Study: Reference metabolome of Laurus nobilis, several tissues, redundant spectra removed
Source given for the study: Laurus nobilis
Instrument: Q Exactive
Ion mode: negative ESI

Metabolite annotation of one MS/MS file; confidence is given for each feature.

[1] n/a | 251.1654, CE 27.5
strong (>30%): 251.1653 [precursor]
weak (<5%): 57.0344 [C3H5O-] 59.0139 [C2H3O2-] 69.0346 [C4H5O-] 71.0138 [C3H3O2-] 71.0503 [C4H7O-] 97.0660 [C6H9O-] 123.0454 [C7H7O2-] 123.0816 [C8H11O-] 125.0610 [C7H9O2-] 125.0972 [C8H13O-] 137.0975 [C9H13O-] 151.1125 [C10H15O-] 177.1284 [C12H17O- loss of C3H6O2] 191.1446 [C13H19O- loss of C2H4O2] 205.1596 [C14H21O- loss of CH2O2] 207.1394 [C13H19O2- loss of C2H4O] 207.1753 [C14H23O- loss of CO2] 233.1549 [C15H21O2- loss of H2O]
What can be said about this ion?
Composition C15H23O3-; not identified further. Confidence 1.00.

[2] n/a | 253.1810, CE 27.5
strong (>30%): 235.1705 [C15H23O2- loss of H2O] 253.1810 [precursor]
medium (5-30%): 57.0346 [C3H5O-] 189.1286 [C13H17O- loss of C2H8O2] 205.1598 [C14H21O- loss of CH4O2] 207.1758 [C14H23O- loss of CH2O2] 217.1598 [C15H21O- loss of 2 H2O] 225.1865 [C14H25O2- loss of CO] 236.1743
weak (<5%): 59.0139 83.0506 85.0663 97.0660 98.0375 137.0970 201.1281 206.1631 209.1552 218.1633 223.1708 233.1548 251.1646
Annotation?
Composition C15H25O3-; not identified further. Confidence 1.00.

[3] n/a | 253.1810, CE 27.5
strong (>30%): 253.1811 [precursor]
medium (5-30%): 59.0139 [C2H3O2-] 73.0295 [C3H5O2-] 179.1440 [C12H19O- loss of C3H6O2] 219.1392 [C14H19O2- loss of CH6O] 233.1546 235.1705 [C15H23O2- loss of H2O]
weak (<5%): 57.0344 [C3H5O-] 71.0138 [C3H3O2-] 98.0375 161.0461 177.1283 [C12H17O- loss of C3H8O2] 189.1287 [C13H17O- loss of C2H8O2] 191.1444 [C13H19O- loss of C2H6O2] 193.0721 205.1598 [C14H21O- loss of CH4O2] 209.1547 [C13H21O2- loss of C2H4O] 217.1598 [C15H21O- loss of 2 H2O] 221.1553 [C14H21O2- loss of CH4O] 236.1729 237.1496 [C14H21O3- loss of CH4] 251.1650
Which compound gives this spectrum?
Composition C15H25O3-; not identified further. Class: Prenol lipids. Confidence 1.00.

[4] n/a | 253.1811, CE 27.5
strong (>30%): 179.1443 [C12H19O- loss of C3H6O2] 253.1811 [precursor]
medium (5-30%): 59.0138 [C2H3O2-] 73.0295 [C3H5O2-] 83.0504 [C5H7O-] 235.1703 [C15H23O2- loss of H2O]
weak (<5%): 57.0343 69.0346 [C4H5O-] 71.0138 71.0501 75.0088 89.0243 95.0504 97.0661 98.0375 123.0819 177.1283 180.1482 209.1548 219.1389 [C14H19O2- loss of CH6O] 233.1546 251.1655
Annotation?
Composition C15H25O3-; not identified further. Class: Prenol lipids. Confidence 1.00.

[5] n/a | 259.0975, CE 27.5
strong (>30%): 159.0815 [C11H11O-]
medium (5-30%): 59.0138 [C2H3O2-] 197.0974 [C14H13O- loss of CH2O3] 215.1075 [C14H15O2- loss of CO2] 259.0975 [precursor]
weak (<5%): 71.0138 121.0297 131.0867 [C10H11-] 143.0871 160.0848 169.1024 171.1179 [C13H15- loss of C2O4] 173.0606 175.0401 180.0664 185.0973 187.0770 187.1132 199.0766 200.0842 241.0873 244.0053
What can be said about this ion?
Composition C15H15O4-; not identified further. Confidence 1.00.

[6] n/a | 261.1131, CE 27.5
strong (>30%): 119.0867 [C9H11-] 199.1128 [C14H15O- loss of CH2O3]
medium (5-30%): 163.0765 [C10H11O2- loss of C5H6O2] 200.1161 217.1232 [C14H17O2- loss of CO2] 261.1132 [precursor]
weak (<5%): 67.0189 69.0347 79.0190 97.0295 98.0375 119.0504 120.0899 121.0661 129.0712 133.0662 147.0815 169.1021 175.1131 181.1024 187.1129 217.0867
Which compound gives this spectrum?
Composition C15H17O4-; not identified further. Class: Prenol lipids. Confidence 0.99.

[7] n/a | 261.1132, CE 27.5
strong (>30%): 119.0867 [C9H11-] 217.1234 [C14H17O2- loss of CO2]
medium (5-30%): 218.1266 261.1133 [precursor]
weak (<5%): 120.0898 121.0658 133.0662 159.0818 163.0766 199.1131
What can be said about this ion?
Composition C15H17O4-; not identified further. Confidence 0.99.

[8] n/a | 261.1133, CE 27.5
strong (>30%): 121.0660 [C8H9O-] 135.0452 [C8H7O2-] 261.1131 [precursor]
medium (5-30%): 97.0660 [C6H9O-] 120.0581 [C8H8O-•] 148.0531 [C9H8O2-•] 149.0609 [C9H9O2-] 163.0402 [C9H7O3- loss of C6H10O] 189.1285 [C13H17O- loss of C2O3] 217.1234 [C14H17O2- loss of CO2]
weak (<5%): 67.0553 [C5H7-] 69.0346 83.0501 109.0296 111.0454 135.0816 161.0973 [C11H13O-] 189.0916 191.1084 199.1130 [C14H15O- loss of CH2O3] 202.0997 243.1018
Identity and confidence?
Composition C15H17O4-; not identified further. Confidence 1.00.

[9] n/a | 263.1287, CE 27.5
strong (>30%): 83.0502 [C5H7O-] 201.1284 [C14H17O- loss of CH2O3] 245.1182 [C15H17O3- loss of H2O] 263.1286 [precursor]
medium (5-30%): 57.0345 [C3H5O-] 121.0661 [C8H9O-] 123.0816 [C8H11O-]
weak (<5%): 69.0345 [C4H5O-] 71.0139 [C3H3O2-] 133.0663 135.0818 161.0605 [C10H9O2-] 161.0972 175.1126 183.1178 [C14H15- loss of CH4O4] 185.0970 [C13H13O- loss of C2H6O3] 189.1281 199.1126 202.1318 205.0872 217.1231 [C14H17O2- loss of CH2O2] 219.1389
Identity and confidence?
Composition C15H19O4-; not identified further. Confidence 1.00.

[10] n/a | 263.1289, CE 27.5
strong (>30%): 263.1287 [precursor]
medium (5-30%): 185.0970 [C13H13O- loss of C2H6O3] 201.1283 [C14H17O- loss of CH2O3] 219.1390 [C14H19O2- loss of CO2]
weak (<5%): 171.0809 183.0805 183.1177 [C14H15- loss of CH4O4] 186.1036 189.1284 [C13H17O- loss of C2H2O3] 191.1442 [C13H19O- loss of C2O3] 202.1313 203.1076 [C13H15O2- loss of C2H4O2] 204.1158 [C13H16O2-•] 217.1238 [C14H17O2- loss of CH2O2] 220.1424 235.1347 [C14H19O3- loss of CO] 245.1185 [C15H17O3- loss of H2O] 250.1971 251.1289
Annotation?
Composition C15H19O4-; not identified further. Confidence 1.00.

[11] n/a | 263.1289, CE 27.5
strong (>30%): 263.1288 [precursor]
medium (5-30%): 97.0659 [C6H9O-] 120.0581 [C8H8O-•] 121.0661 [C8H9O-] 123.0818 [C8H11O-] 135.0452 [C8H7O2-] 189.1288 [C13H17O- loss of C2H2O3] 201.1285 [C14H17O- loss of CH2O3] 219.1392 [C14H19O2- loss of CO2]
weak (<5%): 70.0008 71.0503 [C4H7O-] 95.0503 [C6H7O-] 111.0452 [C6H7O2-] 122.0375 [C7H6O2-•] 147.0817 [C10H11O-] 149.0608 [C9H9O2-] 150.0688 [C9H10O2-•] 151.0762 [C9H11O2-] 183.1180 [C14H15- loss of CH4O4] 189.0922 [C12H13O2- loss of C3H6O2] 204.1163 [C13H16O2-•] 245.1180 [C15H17O3- loss of H2O]
Best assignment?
Composition C15H19O4-; not identified further. Confidence 1.00.

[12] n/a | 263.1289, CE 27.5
strong (>30%): 97.0659 [C6H9O-] 183.1179 [C14H15- loss of CH4O4] 190.0272 201.1284 [C14H17O- loss of CH2O3] 263.1288 [precursor]
medium (5-30%): 83.0503 [C5H7O-] 85.0296 [C4H5O2-] 99.0451 [C5H7O2-] 111.0452 [C6H7O2-] 121.0661 [C8H9O-] 135.0818 [C9H11O-] 162.0325 [C9H6O3-•] 163.1131 [C11H15O-] 165.0924 [C10H13O2- loss of C5H6O2] 175.1130 [C12H15O- loss of C3H4O3] 191.1445 [C13H19O- loss of C2O3] 219.0663 [C12H11O4- loss of C3H8] 219.1013 219.1389 [C14H19O2- loss of CO2] 245.1179
weak (<5%): 57.0344 [C3H5O-] 59.0138 [C2H3O2-]
What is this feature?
Composition C15H19O4-; not identified further. Class: Prenol lipids. Confidence 1.00.

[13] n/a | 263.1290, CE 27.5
strong (>30%): 97.0660 [C6H9O-] 263.1288 [precursor]
medium (5-30%): 83.0503 [C5H7O-] 95.0504 [C6H7O-] 121.0658 [C8H9O-] 123.0817 [C8H11O-] 135.0454 [C8H7O2-] 189.0923 [C12H13O2- loss of C3H6O2] 219.1390 [C14H19O2- loss of CO2] 245.1184 [C15H17O3- loss of H2O]
weak (<5%): 69.0346 [C4H5O-] 69.9539 71.0138 [C3H3O2-] 93.0710 [C7H9-] 105.0710 [C8H9-] 107.0502 [C7H7O-] 119.0868 [C9H11-] 123.0452 [C7H7O2-] 147.0816 [C10H11O-] 149.0969 [C10H13O-] 171.0818 [C12H11O- loss of C3H8O3] 201.1290 [C14H17O- loss of CH2O3]
Annotation?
Composition C15H19O4-; not identified further. Class: Prenol lipids. Confidence 1.00.

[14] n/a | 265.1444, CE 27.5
strong (>30%): 265.1444 [precursor]
medium (5-30%): 57.0345 [C3H5O-] 83.0503 [C5H7O-]
weak (<5%): 59.0138 [C2H3O2-] 69.0346 [C4H5O-] 71.0502 [C4H7O-] 85.0296 [C4H5O2-] 87.0451 [C4H7O2-] 95.0503 [C6H7O-] 97.0658 [C6H9O-] 109.0660 [C7H9O-] 113.0610 [C6H9O2-] 123.0813 [C8H11O-] 125.0606 [C7H9O2-] 125.0974 [C8H13O-] 135.0815 [C9H11O-] 137.0973 [C9H13O-] 139.0765 [C8H11O2-] 151.1129 [C10H15O-] 177.1288 [C12H17O- loss of C3H4O3] 203.1450 [C14H19O- loss of CH2O3] 247.1325
Which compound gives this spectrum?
Composition C15H21O4-; not identified further. Confidence 1.00.

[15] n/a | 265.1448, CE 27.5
strong (>30%): 203.1442 [C14H19O- loss of CH2O3] 265.1446 [precursor]
medium (5-30%): 57.0345 [C3H5O-] 83.0503 [C5H7O-] 121.0661 [C8H9O-] 123.0816 [C8H11O-] 151.1129 [C10H15O-] 221.1547 [C14H21O2- loss of CO2]
weak (<5%): 95.0502 [C6H7O-] 107.0505 109.0662 [C7H9O-] 113.0610 [C6H9O2-] 135.0816 [C9H11O-] 137.0970 149.0975 [C10H13O-] 177.1290 [C12H17O- loss of C3H4O3] 185.1340 [C14H17- loss of CH4O4] 187.1134 [C13H15O- loss of C2H6O3] 204.1476 206.1304 221.1215 247.1345 [C15H19O3- loss of H2O]
Identity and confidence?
Composition C15H21O4-; not identified further. Confidence 1.00.

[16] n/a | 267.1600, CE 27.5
strong (>30%): 267.1601 [precursor]
medium (5-30%): 205.1234 [C13H17O2- loss of C2H6O2]
weak (<5%): 57.0345 [C3H5O-] 59.0139 [C2H3O2-] 71.0138 [C3H3O2-] 71.0503 [C4H7O-] 73.0294 [C3H5O2-] 81.0346 [C5H5O-] 84.0217 85.0295 [C4H5O2-] 89.0243 [C3H5O3-] 99.0450 [C5H7O2-] 101.0245 [C4H5O3-] 113.0246 [C5H5O3-] 161.0453 179.1439 [C12H19O- loss of C3H4O3] 190.0998 [C12H14O2-•] 203.1439 [C14H19O- loss of CH2O2 + H2O] 205.1599 [C14H21O- loss of CH2O3] 207.1389 [C13H19O2- loss of C2H4O2] 221.1543 [C14H21O2- loss of CH2O2] 223.1715 [C14H23O2- loss of CO2]
What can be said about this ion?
Composition C15H23O4-; not identified further. Confidence 0.99.

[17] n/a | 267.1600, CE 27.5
strong (>30%): 267.1600 [precursor]
medium (5-30%): 175.1127 [C12H15O- loss of C3H8O3] 191.1080 [C12H15O2- loss of C3H8O2] 205.1233 [C13H17O2- loss of C2H6O2] 207.1391 [C13H19O2- loss of C2H4O2]
weak (<5%): 57.0345 [C3H5O-] 59.0137 [C2H3O2-] 71.0138 [C3H3O2-] 71.0501 [C4H7O-] 73.0295 [C3H5O2-] 81.0348 [C5H5O-] 84.0216 99.0451 [C5H7O2-] 161.0971 [C11H13O-] 173.0971 [C12H13O- loss of C3H10O3] 177.0919 [C11H13O2- loss of C4H10O2] 189.0924 [C12H13O2- loss of C3H10O2] 189.1286 [C13H17O- loss of C2H6O3] 190.1002 [C12H14O2-•] 206.1266 208.1440 221.1543 [C14H21O2- loss of CH2O2]
Identity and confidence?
Composition C15H23O4-; not identified further. Confidence 0.99.

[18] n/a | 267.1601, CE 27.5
strong (>30%): 267.1599 [precursor]
medium (5-30%): 57.0345 [C3H5O-]
weak (<5%): 59.0137 69.0346 [C4H5O-] 71.0503 73.0294 81.0343 83.0503 [C5H7O-] 97.0658 101.0239 109.0658 111.0816 [C7H11O-] 123.0817 137.0975 [C9H13O-] 139.0760 153.1287 [C10H17O-] 189.1286 [C13H17O- loss of C2H6O3] 205.1599 [C14H21O- loss of CH2O3] 207.1387 223.1703 249.1497
Which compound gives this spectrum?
Composition C15H23O4-; not identified further. Class: Prenol lipids. Confidence 1.00.

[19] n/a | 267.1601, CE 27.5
strong (>30%): 267.1601 [precursor]
medium (5-30%): 84.0217 99.0452 [C5H7O2-] 205.1595 [C14H21O- loss of CH2O3] 223.1705 [C14H23O2- loss of CO2]
weak (<5%): 57.0344 [C3H5O-] 59.0138 [C2H3O2-] 69.9917 71.0139 [C3H3O2-] 71.0502 [C4H7O-] 80.0267 [C5H4O-•] 81.0346 [C5H5O-] 85.0660 [C5H9O-] 98.0373 113.0609 [C6H9O2-] 125.0972 [C8H13O-] 167.1080 [C10H15O2-] 179.1440 [C12H19O- loss of C3H4O3] 195.1751 [C13H23O- loss of C2O3] 203.1447 [C14H19O- loss of CH2O2 + H2O] 221.1552 [C14H21O2- loss of CH2O2] 249.1491
Which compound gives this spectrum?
Composition C15H23O4-; not identified further. Confidence 1.00.

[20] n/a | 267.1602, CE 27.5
strong (>30%): 267.1600 [precursor]
medium (5-30%): 203.1442 [C14H19O- loss of CH2O2 + H2O] 221.1546 [C14H21O2- loss of CH2O2]
weak (<5%): 57.0344 [C3H5O-] 59.0138 [C2H3O2-] 71.0136 [C3H3O2-] 71.0501 [C4H7O-] 97.0296 [C5H5O2-] 98.0374 99.0453 [C5H7O2-] 135.0813 [C9H11O-] 135.1178 [C10H15-] 187.1132 [C13H15O- loss of C2H8O3] 190.0995 205.1232 [C13H17O2- loss of C2H6O2] 205.1597 [C14H21O- loss of CH2O3] 207.1384 219.1390 [C14H19O2- loss of CH4O2] 249.1503 [C15H21O3- loss of H2O]
What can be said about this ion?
Composition C15H23O4-; not identified further. Class: Prenol lipids. Confidence 1.00.

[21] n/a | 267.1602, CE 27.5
strong (>30%): 57.0345 [C3H5O-] 267.1600 [precursor]
weak (<5%): 59.0138 69.0346 [C4H5O-] 71.0503 81.0347 83.0502 [C5H7O-] 95.0503 101.0244 109.0660 111.0817 [C7H11O-] 137.0975 [C9H13O-] 139.0774 153.1287 [C10H17O-] 155.1084 185.1320 189.1286 205.1593 [C14H21O- loss of CH2O3] 207.1391 [C13H19O2- loss of C2H4O2] 223.1702 [C14H23O2- loss of CO2] 237.1489 249.1490
Which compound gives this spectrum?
Composition C15H23O4-; not identified further. Class: Prenol lipids. Confidence 1.00.

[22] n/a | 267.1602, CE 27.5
strong (>30%): 59.0138 [C2H3O2-] 71.0138 [C3H3O2-] 125.0972 [C8H13O-] 249.1496 [C15H21O3- loss of H2O] 267.1601 [precursor]
medium (5-30%): 55.0187 [C3H3O-] 57.0345 [C3H5O-] 71.0502 [C4H7O-] 121.1022 [C9H13-] 195.1390 [C12H19O2- loss of C3H4O2] 207.1381
weak (<5%): 73.0293 [C3H5O2-] 83.0502 [C5H7O-] 85.0292 99.0452 [C5H7O2-] 137.0975 [C9H13O-] 151.1131 152.0849 153.1288 [C10H17O-] 177.1280 [C12H17O- loss of C3H6O3] 197.1182 250.1527
What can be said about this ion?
Composition C15H23O4-; not identified further. Confidence 1.00.

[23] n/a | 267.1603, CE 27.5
strong (>30%): 59.0139 [C2H3O2-] 73.0295 [C3H5O2-] 267.1603 [precursor]
medium (5-30%): 57.0345 [C3H5O-] 71.0138 [C3H3O2-] 99.0454 [C5H7O2-] 149.1337 [C11H17-] 193.1235 [C12H17O2- loss of C3H6O2] 205.1597 [C14H21O- loss of CH2O3] 223.1705 [C14H23O2- loss of CO2]
weak (<5%): 85.0296 101.0246 119.0871 [C9H11-] 133.1028 137.0980 [C9H13O-] 147.1178 149.0971 175.1131 179.1445 [C12H19O- loss of C3H4O3] 193.1602 246.9807 249.1498 [C15H21O3- loss of H2O]
Annotation?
Composition C15H23O4-; not identified further. Confidence 1.00.

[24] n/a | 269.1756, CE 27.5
strong (>30%): 195.1389 [C12H19O2- loss of C3H6O2] 269.1758 [precursor]
medium (5-30%): 71.0138 [C3H3O2-] 73.0295 [C3H5O2-] 97.0659 [C6H9O-] 109.0660 [C7H9O-] 121.0659 [C8H9O-] 123.0817 [C8H11O-] 177.1285 [C12H17O- loss of C3H8O3] 196.1426 251.1652 [C15H23O3- loss of H2O]
weak (<5%): 59.0137 [C2H3O2-] 61.9884 71.0498 83.0498 85.0292 95.0498 101.0244 127.0767 [C7H11O2-] 137.0968 193.1233 233.1544
Annotation?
Composition C15H25O4-; not identified further. Confidence 0.99.

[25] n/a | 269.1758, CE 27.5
strong (>30%): 269.1757 [precursor]
medium (5-30%): 59.0138 [C2H3O2-] 71.0138 [C3H3O2-] 89.0244 [C3H5O3-] 219.1389 [C14H19O2- loss of CH6O2] 237.1496 [C14H21O3- loss of CH4O]
weak (<5%): 57.0345 58.0059 72.9932 83.0506 97.0659 [C6H9O-] 169.1236 177.1286 179.1437 189.1287 191.1442 [C13H19O- loss of C2H6O3] 203.1442 [C14H19O- loss of CH6O3] 215.1437 220.1423 221.1547 [C14H21O2- loss of CH4O2] 233.1546 [C15H21O2- loss of 2 H2O] 251.1651 [C15H23O3- loss of H2O]
What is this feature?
Likely formula C15H26O4 ([M-H]-, ion C15H25O4-). Class: Prenol lipids. Confidence 1.00.
